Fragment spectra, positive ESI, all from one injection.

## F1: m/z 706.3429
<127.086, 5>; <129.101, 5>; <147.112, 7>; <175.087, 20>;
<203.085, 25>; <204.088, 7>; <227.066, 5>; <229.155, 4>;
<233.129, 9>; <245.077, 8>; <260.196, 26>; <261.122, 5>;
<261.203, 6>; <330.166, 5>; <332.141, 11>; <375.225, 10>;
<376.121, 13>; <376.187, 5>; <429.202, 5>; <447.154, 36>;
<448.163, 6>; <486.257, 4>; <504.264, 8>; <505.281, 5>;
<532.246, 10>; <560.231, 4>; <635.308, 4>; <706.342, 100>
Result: C29H52N7O11S+; most likely C29H51N7O11S as [M+H]+. No structure assigned. Class: Polypeptides. tR 91 s.

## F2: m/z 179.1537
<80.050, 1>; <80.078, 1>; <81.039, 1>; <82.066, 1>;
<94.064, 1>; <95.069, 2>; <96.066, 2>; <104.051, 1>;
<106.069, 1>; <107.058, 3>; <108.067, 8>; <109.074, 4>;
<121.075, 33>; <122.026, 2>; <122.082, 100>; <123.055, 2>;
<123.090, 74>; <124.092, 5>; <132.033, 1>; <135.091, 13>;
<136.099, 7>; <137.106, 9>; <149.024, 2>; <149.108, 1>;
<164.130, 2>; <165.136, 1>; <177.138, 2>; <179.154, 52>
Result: C11H19N2+; most likely C11H18N2 as [M+H]+. No structure assigned. Class: Diazines. tR 363 s.
Chance of each structure for C11H18N2 [M+H]+: Cc1cnc(C)c(CCC(C)C)n1 (0.48); 3,5-dimethyl-2-(3-methylbutyl)pyrazine, Cc1cnc(CCC(C)C)c(C)n1 (0.12); 5-Isopentyl-2,3-dimethylpyrazine, Cc1ncc(CCC(C)C)nc1C (0.04); something else (0.36)

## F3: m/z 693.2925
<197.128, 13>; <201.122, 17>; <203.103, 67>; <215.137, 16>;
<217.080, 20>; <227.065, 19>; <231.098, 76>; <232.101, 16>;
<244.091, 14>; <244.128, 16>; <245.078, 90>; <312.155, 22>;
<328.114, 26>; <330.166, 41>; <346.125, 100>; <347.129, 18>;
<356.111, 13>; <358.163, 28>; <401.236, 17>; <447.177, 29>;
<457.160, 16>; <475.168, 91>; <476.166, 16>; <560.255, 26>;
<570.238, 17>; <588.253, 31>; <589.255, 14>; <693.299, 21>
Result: Peaks explained: 588.253 C24H38N5O12+, 475.168 C18H27N4O11+. C27H45N6O15+; most likely C27H44N6O15 as [M+H]+. No structure assigned. Class: Carboxylic acids and derivatives. tR 73 s.

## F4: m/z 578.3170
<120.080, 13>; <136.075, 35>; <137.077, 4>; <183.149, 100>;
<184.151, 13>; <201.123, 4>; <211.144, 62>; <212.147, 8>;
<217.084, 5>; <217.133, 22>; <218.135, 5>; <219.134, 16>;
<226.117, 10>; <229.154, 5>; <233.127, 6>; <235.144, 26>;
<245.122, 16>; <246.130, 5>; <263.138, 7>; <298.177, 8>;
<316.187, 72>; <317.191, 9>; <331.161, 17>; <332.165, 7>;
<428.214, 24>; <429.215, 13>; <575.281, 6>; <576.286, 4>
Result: C28H44N5O8+; most likely C28H43N5O8 as [M+H]+. No structure assigned. tR 192 s.

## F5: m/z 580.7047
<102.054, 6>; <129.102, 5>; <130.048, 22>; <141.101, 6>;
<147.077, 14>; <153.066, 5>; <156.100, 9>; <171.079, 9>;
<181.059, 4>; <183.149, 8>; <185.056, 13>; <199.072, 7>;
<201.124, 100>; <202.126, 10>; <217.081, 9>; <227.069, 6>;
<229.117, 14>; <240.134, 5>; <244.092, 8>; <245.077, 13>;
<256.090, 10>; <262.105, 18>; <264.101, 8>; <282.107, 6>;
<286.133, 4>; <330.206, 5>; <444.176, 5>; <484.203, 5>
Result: Unassigned. tR 84 s.

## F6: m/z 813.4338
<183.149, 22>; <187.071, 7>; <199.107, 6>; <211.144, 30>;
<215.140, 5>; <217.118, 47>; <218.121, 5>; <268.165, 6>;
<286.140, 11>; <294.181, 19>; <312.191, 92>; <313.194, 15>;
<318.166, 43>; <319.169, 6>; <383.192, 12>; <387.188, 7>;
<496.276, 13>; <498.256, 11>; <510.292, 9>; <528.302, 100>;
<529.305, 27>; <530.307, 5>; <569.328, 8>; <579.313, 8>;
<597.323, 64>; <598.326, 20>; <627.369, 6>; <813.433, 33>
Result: C36H61N8O13+; most likely C36H60N8O13 as [M+H]+. No structure assigned. tR 205 s.

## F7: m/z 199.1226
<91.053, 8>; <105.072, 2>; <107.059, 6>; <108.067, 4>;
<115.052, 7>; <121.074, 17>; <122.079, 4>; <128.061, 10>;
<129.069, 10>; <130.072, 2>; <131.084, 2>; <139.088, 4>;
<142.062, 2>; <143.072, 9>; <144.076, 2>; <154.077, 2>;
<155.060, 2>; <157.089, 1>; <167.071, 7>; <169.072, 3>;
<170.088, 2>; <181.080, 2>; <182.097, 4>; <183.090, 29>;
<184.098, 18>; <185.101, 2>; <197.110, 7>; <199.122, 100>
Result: Peaks explained: 183.090 C12H11N2+, 182.097 C13H12N+, 129.069 C10H9+, 121.074 C7H9N2+, 107.059 C6H7N2+, 91.053 C7H7+. C13H15N2+; most likely C13H14N2 as [M+H]+. No structure assigned. tR 343 s.
Chance of each structure for C13H14N2 [M+H]+: 3-benzyl-2,5-dimethylpyrazine, Cc1cnc(C)c(Cc2ccccc2)n1 (0.15); 2-benzyl-3,5-dimethylpyrazine, Cc1cnc(Cc2ccccc2)c(C)n1 (0.07); 5-benzyl-2,3-dimethylpyrazine, Cc1ncc(Cc2ccccc2)nc1C (0.07); something else (0.71)

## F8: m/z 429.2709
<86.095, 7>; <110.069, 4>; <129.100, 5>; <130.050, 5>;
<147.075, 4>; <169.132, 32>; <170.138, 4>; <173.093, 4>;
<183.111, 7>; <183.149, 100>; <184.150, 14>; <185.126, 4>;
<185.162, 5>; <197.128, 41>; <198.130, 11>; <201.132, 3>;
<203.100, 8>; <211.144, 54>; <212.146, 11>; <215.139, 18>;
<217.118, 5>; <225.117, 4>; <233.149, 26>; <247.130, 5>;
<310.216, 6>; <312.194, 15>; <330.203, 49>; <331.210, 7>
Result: Fragment formulas: 211.144 C11H19N2O2+, 197.128 C10H17N2O2+, 183.149 C10H19N2O+. Ion formula C20H37N4O6+; adduct and structure open. Class: Polypeptides. tR 129 s.

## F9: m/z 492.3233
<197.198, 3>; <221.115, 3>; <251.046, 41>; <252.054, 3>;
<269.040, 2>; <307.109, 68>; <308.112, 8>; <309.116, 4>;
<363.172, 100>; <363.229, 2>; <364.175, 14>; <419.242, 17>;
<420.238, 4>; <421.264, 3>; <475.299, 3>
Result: Ion formula C28H47NO4P+; adduct and structure open. Another ion of the same compound would help confirm this. tR 404 s.

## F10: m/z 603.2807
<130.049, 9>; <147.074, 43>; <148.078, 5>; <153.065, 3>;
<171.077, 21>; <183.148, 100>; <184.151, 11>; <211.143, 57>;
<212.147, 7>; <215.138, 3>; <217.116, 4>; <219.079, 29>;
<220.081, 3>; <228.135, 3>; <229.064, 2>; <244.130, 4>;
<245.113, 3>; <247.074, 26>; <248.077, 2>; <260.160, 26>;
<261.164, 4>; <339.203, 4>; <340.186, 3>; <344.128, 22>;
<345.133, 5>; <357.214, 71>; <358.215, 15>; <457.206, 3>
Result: Fragments: 211.143 C11H19N2O2+, 183.148 C10H19N2O+. C25H43N6O9S+; most likely C25H42N6O9S as [M+H]+. No structure assigned. Class: Polypeptides. tR 177 s.
Chance of each structure for C25H42N6O9S [M+H]+: CSCCC(NC(=O)C(N)CC(=O)O)C(=O)N1CCCC1C(=O)NC(CC(C)C)C(=O)NC(CCC(N)=O)C(=O)O (in silico) (0.07); CCC(C)C(NC(=O)C1CCCN1C(=O)C(CCSC)NC(=O)C(N)CC(=O)O)C(=O)NC(CCC(N)=O)C(=O)O (in silico) (0.04); something else (0.89)

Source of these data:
Source: Staphylococcus aureus
Mass spectrometer: impact
Study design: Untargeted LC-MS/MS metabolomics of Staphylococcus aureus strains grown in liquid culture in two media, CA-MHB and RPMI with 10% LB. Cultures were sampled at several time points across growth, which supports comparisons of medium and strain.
Sample: time: 4.50 h; strain: D712; method: positive polarity, MS2; medium: CA-MHB
Data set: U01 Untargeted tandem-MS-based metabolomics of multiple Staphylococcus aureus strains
